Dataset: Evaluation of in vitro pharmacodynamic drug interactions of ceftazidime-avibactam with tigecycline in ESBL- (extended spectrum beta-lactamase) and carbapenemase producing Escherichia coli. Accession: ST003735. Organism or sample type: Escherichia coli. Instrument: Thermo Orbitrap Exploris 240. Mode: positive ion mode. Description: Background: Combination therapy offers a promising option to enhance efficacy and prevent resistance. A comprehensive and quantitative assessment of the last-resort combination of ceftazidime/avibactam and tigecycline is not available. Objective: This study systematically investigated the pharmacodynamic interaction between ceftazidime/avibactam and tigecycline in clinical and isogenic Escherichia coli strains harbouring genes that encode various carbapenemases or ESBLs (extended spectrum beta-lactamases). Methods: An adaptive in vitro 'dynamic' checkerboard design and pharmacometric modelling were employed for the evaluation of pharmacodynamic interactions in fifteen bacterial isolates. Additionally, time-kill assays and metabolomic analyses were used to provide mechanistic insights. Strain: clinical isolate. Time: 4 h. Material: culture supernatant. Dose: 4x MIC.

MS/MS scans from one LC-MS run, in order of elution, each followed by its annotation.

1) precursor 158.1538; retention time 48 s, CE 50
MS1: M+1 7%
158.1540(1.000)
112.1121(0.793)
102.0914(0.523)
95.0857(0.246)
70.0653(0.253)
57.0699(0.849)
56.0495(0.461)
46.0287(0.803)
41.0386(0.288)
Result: C9H20NO+; most likely C9H19NO as [M+H]+. No structure assigned.
Peak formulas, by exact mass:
41.0386 = C3H5+
46.0287 = CH4NO+
56.0495 = C3H6N+
57.0699 = C4H9+
70.0653 = C4H8N+ loss of C5H12O
95.0857 = C7H11+ loss of C2H9NO
102.0914 = C5H12NO+ loss of C4H8
112.1121 = C7H14N+ loss of C2H6O
158.1540 = C9H20NO+ precursor

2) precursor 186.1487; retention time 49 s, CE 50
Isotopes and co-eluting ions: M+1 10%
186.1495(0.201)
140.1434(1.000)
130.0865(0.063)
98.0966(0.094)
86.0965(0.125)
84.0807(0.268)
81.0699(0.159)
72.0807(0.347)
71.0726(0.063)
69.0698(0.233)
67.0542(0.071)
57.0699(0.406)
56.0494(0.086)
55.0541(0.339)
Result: Ion formula C10H20NO2+; adduct and structure open. Class: Carboxylic acids and derivatives.
Peak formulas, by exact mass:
55.0541 = C4H7+
56.0494 = C3H6N+
57.0699 = C4H9+
67.0542 = C5H7+
69.0698 = C5H9+
72.0807 = C4H10N+
81.0699 = C6H9+
84.0807 = C5H10N+
86.0965 = C5H12N+
98.0966 = C6H12N+ loss of C4H8O2
130.0865 = C6H12NO2+ loss of C4H8
140.1434 = C9H18N+ loss of CH2O2
186.1495 = C10H20NO2+ precursor

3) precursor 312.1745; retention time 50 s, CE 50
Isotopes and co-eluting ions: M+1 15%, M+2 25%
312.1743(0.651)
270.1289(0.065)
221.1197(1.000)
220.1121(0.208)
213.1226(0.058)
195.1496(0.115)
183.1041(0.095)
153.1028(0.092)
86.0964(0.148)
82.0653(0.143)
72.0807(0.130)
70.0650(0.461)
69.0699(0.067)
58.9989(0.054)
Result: Formula only (level 4): ion C23H22N+; adduct uncertain.
Peak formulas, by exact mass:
69.0699 = C5H9+
70.0650 = C4H8N+
72.0807 = C4H10N+
82.0653 = C5H8N+
86.0964 = C5H12N+
220.1121 = C16H14N+ loss of C7H8
221.1197 = C16H15N+•
312.1743 = C23H22N+ precursor

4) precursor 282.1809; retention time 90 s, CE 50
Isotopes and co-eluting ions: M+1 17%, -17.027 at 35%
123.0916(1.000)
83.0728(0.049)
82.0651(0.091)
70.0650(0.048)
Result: C14H24N3O3+; most likely C14H23N3O3 as [M+H]+. No structure assigned. Class: Carboxylic acids and derivatives.
Peak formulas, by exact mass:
70.0650 = C4H8N+
82.0651 = C5H8N+
123.0916 = C7H11N2+

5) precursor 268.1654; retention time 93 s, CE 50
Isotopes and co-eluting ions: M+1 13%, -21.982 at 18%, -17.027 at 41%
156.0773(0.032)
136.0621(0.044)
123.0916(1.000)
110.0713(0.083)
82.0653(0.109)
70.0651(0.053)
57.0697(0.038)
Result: C13H22N3O3+; most likely C13H21N3O3 as [M+H]+. No structure assigned.
Peak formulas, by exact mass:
70.0651 = C4H8N+
82.0653 = C5H8N+
110.0713 = C5H8N3+
123.0916 = C7H11N2+

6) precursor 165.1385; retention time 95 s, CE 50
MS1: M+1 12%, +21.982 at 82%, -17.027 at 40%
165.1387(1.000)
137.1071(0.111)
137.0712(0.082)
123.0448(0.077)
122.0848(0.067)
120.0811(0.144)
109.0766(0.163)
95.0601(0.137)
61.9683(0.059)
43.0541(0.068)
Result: Ion formula C10H17N2+; adduct and structure open.
Peak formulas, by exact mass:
43.0541 = C3H7+
95.0601 = C5H7N2+ loss of C5H10
109.0766 = C6H9N2+ loss of C4H8
120.0811 = C8H10N+ loss of C2H7N
137.1071 = C8H13N2+ loss of C2H4
165.1387 = C10H17N2+ precursor

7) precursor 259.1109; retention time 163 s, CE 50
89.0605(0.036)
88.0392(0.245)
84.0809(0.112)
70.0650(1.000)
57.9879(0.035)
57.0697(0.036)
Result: Ion C11H19N2O3S+; neutral C11H18N2O3S, RDBE 4; structure open.
Peak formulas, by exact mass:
70.0650 = C4H8N+
84.0809 = C5H10N+
88.0392 = C3H6NO2+

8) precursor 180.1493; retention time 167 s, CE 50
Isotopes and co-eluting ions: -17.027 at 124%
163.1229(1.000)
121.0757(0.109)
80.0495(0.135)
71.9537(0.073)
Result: C10H18N3+; most likely C10H17N3 as [M+H]+. No structure assigned.
Peak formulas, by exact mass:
80.0495 = C5H6N+
121.0757 = C7H9N2+ loss of C3H9N
163.1229 = C10H15N2+ loss of NH3

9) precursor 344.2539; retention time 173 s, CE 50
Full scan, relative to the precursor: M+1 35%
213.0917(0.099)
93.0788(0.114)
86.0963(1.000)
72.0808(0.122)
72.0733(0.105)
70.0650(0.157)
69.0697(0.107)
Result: Ion formula C17H34N3O4+; adduct and structure open.
Peak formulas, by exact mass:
69.0697 = C5H9+
70.0650 = C4H8N+
72.0808 = C4H10N+
86.0963 = C5H12N+

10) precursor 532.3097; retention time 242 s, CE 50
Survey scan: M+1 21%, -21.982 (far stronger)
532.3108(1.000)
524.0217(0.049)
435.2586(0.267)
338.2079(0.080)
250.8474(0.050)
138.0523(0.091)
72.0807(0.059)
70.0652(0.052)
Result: C25H43N5NaO6+; most likely C25H43N5O6 as [M+Na]+. No structure assigned. Class: Polypeptides.
Peak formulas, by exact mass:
70.0652 = C4H8N+
72.0807 = C4H10N+
138.0523 = C5H9NNaO2+
532.3108 = C25H43N5NaO6+ precursor
Candidates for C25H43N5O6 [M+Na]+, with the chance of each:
CCC(C)C(NC(=O)C(C)N)C(=O)NC(CC(C)C)C(=O)N1CCCC1C(=O)N1CCCC1C(=O)O, p=13%
CC(C)C(N)C(=O)NC(C(=O)NC(C(=O)N1CCCC1C(=O)N1CCCC1C(=O)O)C(C)C)C(C)C, p=12%
CC(C)CC(N)C(=O)NC(C)C(=O)NC(CC(C)C)C(=O)N1CCCC1C(=O)N1CCCC1C(=O)O, p=6%
other, p=69%

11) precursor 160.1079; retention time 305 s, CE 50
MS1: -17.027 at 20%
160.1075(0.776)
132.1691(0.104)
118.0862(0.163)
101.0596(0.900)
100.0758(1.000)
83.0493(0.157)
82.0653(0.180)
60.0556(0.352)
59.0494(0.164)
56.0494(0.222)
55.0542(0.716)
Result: Level 3: related to the [M+H]+ ion of 4-guanidinobutanoic acid, NC(N)=NCCCC(=O)O, with +CH2 (+14.0157 Da). That gives C6H13N3O2 ([M+H]+). The scaffold is a hypothesis.
Peak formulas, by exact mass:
55.0542 = C4H7+
56.0494 = C3H6N+
59.0494 = C3H7O+
82.0653 = C5H8N+ loss of CH6N2O2
83.0493 = C5H7O+ loss of CH7N3O
100.0758 = C5H10NO+ loss of CH4N2O
101.0596 = C5H9O2+ loss of CH5N3
118.0862 = C5H12NO2+ loss of CH2N2
160.1075 = C6H14N3O2+ precursor

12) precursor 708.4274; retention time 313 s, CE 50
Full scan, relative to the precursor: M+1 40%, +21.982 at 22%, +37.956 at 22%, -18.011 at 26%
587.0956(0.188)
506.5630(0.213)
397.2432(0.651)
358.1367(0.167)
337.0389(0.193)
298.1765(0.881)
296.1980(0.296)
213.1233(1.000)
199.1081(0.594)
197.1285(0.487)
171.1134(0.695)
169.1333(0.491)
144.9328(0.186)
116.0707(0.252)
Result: C34H58N7O9+; most likely C34H57N7O9 as [M+H]+. No structure assigned. Class: Polypeptides.
Peak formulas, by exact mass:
116.0707 = C5H10NO2+
169.1333 = C9H17N2O+
171.1134 = C8H15N2O2+
197.1285 = C10H17N2O2+
199.1081 = C9H15N2O3+
213.1233 = C10H17N2O3+
296.1980 = C17H28O4+•
358.1367 = C15H22N2O8+•
Candidates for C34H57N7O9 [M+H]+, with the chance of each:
CC(C)C(NC(=O)C(NC(=O)C1CCCN1C(=O)C(N)C(C)O)C(C)C)C(=O)NC(C(=O)N1CCCC1C(=O)N1CCCC1C(=O)O)C(C)C, p=45%
other, p=55%

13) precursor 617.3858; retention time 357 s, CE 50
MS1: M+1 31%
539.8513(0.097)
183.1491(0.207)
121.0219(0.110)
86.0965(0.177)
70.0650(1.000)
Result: Precursor ion composition C32H51ClFN8O+; no structure assigned.
Peak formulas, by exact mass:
70.0650 = C4H8N+
86.0965 = C5H12N+
121.0219 = C5H7ClF+
183.1491 = C10H19N2O+

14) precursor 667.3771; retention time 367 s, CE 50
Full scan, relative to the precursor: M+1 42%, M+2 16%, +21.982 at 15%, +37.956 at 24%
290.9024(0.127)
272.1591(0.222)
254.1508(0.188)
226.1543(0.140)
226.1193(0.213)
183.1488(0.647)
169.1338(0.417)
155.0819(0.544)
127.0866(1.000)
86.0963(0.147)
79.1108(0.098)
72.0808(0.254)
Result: Ion formula C30H51N8O9+; adduct and structure open. Class: Polypeptides.
Peak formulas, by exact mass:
72.0808 = C4H10N+
86.0963 = C5H12N+
127.0866 = C6H11N2O+
155.0819 = C7H11N2O2+
169.1338 = C9H17N2O+
183.1488 = C10H19N2O+
226.1193 = C10H16N3O3+
226.1543 = C11H20N3O2+
254.1508 = C14H22O4+•
272.1591 = C10H20N6O3+•

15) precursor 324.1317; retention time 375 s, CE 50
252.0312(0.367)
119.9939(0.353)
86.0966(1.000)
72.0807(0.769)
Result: Ion formula C13H23KN3O4+; adduct and structure open. Another ion of the same compound would help confirm this.
Peak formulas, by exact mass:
72.0807 = C4H10N+
86.0966 = C5H12N+

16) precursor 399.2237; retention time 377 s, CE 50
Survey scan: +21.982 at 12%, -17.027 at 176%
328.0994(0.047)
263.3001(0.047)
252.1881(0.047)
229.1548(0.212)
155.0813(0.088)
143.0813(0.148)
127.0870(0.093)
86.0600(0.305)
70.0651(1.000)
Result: C18H31N4O6+; most likely C18H30N4O6 as [M+H]+. No structure assigned.
Peak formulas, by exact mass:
70.0651 = C4H8N+
86.0600 = C4H8NO+
127.0870 = C6H11N2O+
143.0813 = C6H11N2O2+
155.0813 = C7H11N2O2+
229.1548 = C11H21N2O3+

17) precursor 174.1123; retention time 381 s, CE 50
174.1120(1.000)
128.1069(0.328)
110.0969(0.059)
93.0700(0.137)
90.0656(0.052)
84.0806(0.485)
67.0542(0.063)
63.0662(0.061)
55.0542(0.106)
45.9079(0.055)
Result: C8H16NO3+; most likely C8H15NO3 as [M+H]+. No structure assigned.
Peak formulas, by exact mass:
55.0542 = C4H7+
67.0542 = C5H7+
84.0806 = C5H10N+ loss of C3H6O3
93.0700 = C7H9+ loss of CH7NO3
110.0969 = C7H12N+ loss of CH2O2 + H2O
128.1069 = C7H14NO+ loss of CH2O2
174.1120 = C8H16NO3+ precursor
Candidates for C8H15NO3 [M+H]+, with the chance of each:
2-amino-8-oxooctanoic acid, NC(CCCCCC=O)C(=O)O, p=7%
O=C(O)C(O)CC1CCCCN1 (in silico), p=5%
other, p=88%

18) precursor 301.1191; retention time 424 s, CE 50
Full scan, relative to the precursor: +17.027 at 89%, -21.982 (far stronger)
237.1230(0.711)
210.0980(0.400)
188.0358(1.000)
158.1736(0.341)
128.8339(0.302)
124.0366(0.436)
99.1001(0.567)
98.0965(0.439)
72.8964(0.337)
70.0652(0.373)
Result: C11H22N2NaO4S+; most likely C11H22N2O4S as [M+Na]+. No structure assigned. Class: Carboxylic acids and derivatives. Another ion of the same compound would help confirm this.
Peak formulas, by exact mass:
70.0652 = C4H8N+
98.0965 = C6H12N+
124.0366 = C4H7NNaO2+
188.0358 = C5H11NNaO3S+

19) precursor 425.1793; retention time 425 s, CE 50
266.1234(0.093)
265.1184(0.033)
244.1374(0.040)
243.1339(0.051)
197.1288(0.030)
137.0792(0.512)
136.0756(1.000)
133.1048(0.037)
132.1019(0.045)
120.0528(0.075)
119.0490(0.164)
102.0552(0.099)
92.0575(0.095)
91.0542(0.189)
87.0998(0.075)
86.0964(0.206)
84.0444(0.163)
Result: C17H30KN4O6+; most likely C17H30N4O6 as [M+K]+. No structure assigned. Another ion of the same compound would help confirm this.
Peak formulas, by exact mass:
84.0444 = C4H6NO+
86.0964 = C5H12N+
91.0542 = C7H7+
102.0552 = C4H8NO2+
119.0490 = C8H7O+
132.1019 = C6H14NO2+
136.0756 = C8H10NO+
243.1339 = C11H19N2O4+

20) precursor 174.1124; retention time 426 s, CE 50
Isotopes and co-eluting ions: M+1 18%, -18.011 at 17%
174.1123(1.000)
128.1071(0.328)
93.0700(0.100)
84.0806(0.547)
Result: C8H16NO3+; most likely C8H15NO3 as [M+H]+. No structure assigned.
Peak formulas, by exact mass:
84.0806 = C5H10N+ loss of C3H6O3
93.0700 = C7H9+ loss of CH7NO3
128.1071 = C7H14NO+ loss of CH2O2
174.1123 = C8H16NO3+ precursor
Candidates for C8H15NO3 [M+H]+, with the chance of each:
2-amino-8-oxooctanoic acid, NC(CCCCCC=O)C(=O)O, p=7%
O=C(O)C(O)CC1CCCCN1 (in silico), p=5%
other, p=88%

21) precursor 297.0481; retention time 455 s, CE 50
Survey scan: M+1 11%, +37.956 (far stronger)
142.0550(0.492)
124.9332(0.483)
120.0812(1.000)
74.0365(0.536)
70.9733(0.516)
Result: Ion formula C10H14KN2O6+; adduct and structure open. Another ion of the same compound would help confirm this.
Peak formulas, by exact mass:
120.0812 = C8H10N+

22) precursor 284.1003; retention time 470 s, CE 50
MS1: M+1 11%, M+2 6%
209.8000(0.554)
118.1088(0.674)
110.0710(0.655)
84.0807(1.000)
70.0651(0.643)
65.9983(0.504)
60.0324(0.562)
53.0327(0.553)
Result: Ion formula C10H19KN3O4+; adduct and structure open. Another ion of the same compound would help confirm this.
Peak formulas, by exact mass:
65.9983 = C3NO+
70.0651 = C4H8N+
84.0807 = C5H10N+
110.0710 = C5H8N3+

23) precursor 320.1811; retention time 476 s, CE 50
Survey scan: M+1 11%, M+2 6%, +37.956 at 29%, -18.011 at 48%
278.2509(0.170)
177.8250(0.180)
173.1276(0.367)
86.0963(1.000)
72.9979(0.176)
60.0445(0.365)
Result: C13H26N3O6+; most likely C13H25N3O6 as [M+H]+. No structure assigned.
Peak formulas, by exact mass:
60.0445 = C2H6NO+
86.0963 = C5H12N+
173.1276 = C8H17N2O2+
Candidates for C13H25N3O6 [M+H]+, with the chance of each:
Ser-Leu-Thr, CC(C)CC(NC(=O)C(N)CO)C(=O)NC(C(=O)O)C(C)O, p=13%
Ser-Ile-Thr, CCC(C)C(NC(=O)C(N)CO)C(=O)NC(C(=O)O)C(C)O, p=11%
other, p=76%

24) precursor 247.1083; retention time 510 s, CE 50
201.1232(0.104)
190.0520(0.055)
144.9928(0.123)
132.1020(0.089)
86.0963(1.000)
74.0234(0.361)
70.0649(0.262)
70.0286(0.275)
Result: Ion formula C8H20N2NaO3S+; adduct and structure open. Class: Organic sulfonic acids and derivatives. Another ion of the same compound would help confirm this.
Peak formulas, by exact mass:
70.0286 = C3H4NO+
70.0649 = C4H8N+
74.0234 = C2H4NO2+
86.0963 = C5H12N+
132.1020 = C6H14NO2+
144.9928 = C3H6NaO3S+

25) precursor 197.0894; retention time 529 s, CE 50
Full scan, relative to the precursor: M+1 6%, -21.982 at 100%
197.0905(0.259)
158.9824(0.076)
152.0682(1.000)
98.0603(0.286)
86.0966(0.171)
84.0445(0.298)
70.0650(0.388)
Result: Ion formula C7H14N2NaO3+; adduct and structure open. Another ion of the same compound would help confirm this.
Peak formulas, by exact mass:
70.0650 = C4H8N+
84.0445 = C4H6NO+
86.0966 = C5H12N+
98.0603 = C5H8NO+ loss of C2H6NNaO2
152.0682 = C6H11NNaO2+ loss of CH3NO
197.0905 = C7H14N2NaO3+ precursor

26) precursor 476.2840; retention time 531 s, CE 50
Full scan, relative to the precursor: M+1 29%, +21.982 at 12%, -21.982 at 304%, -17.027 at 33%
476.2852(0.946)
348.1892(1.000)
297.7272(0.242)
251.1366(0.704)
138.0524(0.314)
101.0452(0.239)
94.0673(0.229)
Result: C22H39N5NaO5+; most likely C22H39N5O5 as [M+Na]+. No structure assigned. Class: Polypeptides. Another ion of the same compound would help confirm this.
Peak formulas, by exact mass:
138.0524 = C5H9NNaO2+
251.1366 = C11H20N2NaO3+
348.1892 = C16H27N3NaO4+
476.2852 = C22H39N5NaO5+ precursor

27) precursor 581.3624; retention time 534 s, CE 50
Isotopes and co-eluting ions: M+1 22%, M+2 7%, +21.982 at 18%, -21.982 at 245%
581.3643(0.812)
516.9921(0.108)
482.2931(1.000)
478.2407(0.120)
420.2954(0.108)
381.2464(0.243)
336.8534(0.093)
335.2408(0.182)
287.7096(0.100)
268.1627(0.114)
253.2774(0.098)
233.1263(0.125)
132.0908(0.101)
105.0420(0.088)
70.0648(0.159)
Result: C26H50N6NaO7+; most likely C26H50N6O7 as [M+Na]+. No structure assigned. Class: Carboxylic acids and derivatives. Another ion of the same compound would help confirm this.
Peak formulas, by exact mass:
70.0648 = C4H8N+
105.0420 = C4H6N2Na+
233.1263 = C11H18N2NaO2+
268.1627 = C11H23N3NaO3+
482.2931 = C21H41N5NaO6+ loss of C5H9NO
581.3643 = C26H50N6NaO7+ precursor

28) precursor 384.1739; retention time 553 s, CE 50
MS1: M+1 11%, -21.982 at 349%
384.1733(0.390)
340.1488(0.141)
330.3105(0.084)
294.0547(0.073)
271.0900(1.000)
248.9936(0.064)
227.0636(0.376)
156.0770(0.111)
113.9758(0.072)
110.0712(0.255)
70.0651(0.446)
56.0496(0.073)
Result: C15H27N3NaO7+; most likely C15H27N3O7 as [M+Na]+. No structure assigned.
Peak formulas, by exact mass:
56.0496 = C3H6N+
70.0651 = C4H8N+
110.0712 = C5H8N3+
156.0770 = C6H10N3O2+
227.0636 = C7H12N2NaO5+
271.0900 = C9H16N2NaO6+
384.1733 = C15H27N3NaO7+ precursor

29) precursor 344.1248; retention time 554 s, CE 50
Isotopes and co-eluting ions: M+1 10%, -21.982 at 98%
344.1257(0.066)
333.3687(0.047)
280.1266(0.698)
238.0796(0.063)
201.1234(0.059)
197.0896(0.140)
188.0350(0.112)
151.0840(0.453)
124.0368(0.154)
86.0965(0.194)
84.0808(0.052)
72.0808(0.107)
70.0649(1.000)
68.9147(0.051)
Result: C12H23N3NaO5S+; most likely C12H23N3O5S as [M+Na]+. No structure assigned. Class: Polypeptides. Another ion of the same compound would help confirm this.
Peak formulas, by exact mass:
70.0649 = C4H8N+
72.0808 = C4H10N+
84.0808 = C5H10N+
86.0965 = C5H12N+
124.0368 = C4H7NNaO2+
151.0840 = C6H12N2NaO+
197.0896 = C7H14N2NaO3+
201.1234 = C9H17N2O3+
238.0796 = C8H13N3NaO4+
280.1266 = C11H19N3NaO4+ loss of CH4OS
344.1257 = C12H23N3NaO5S+ precursor
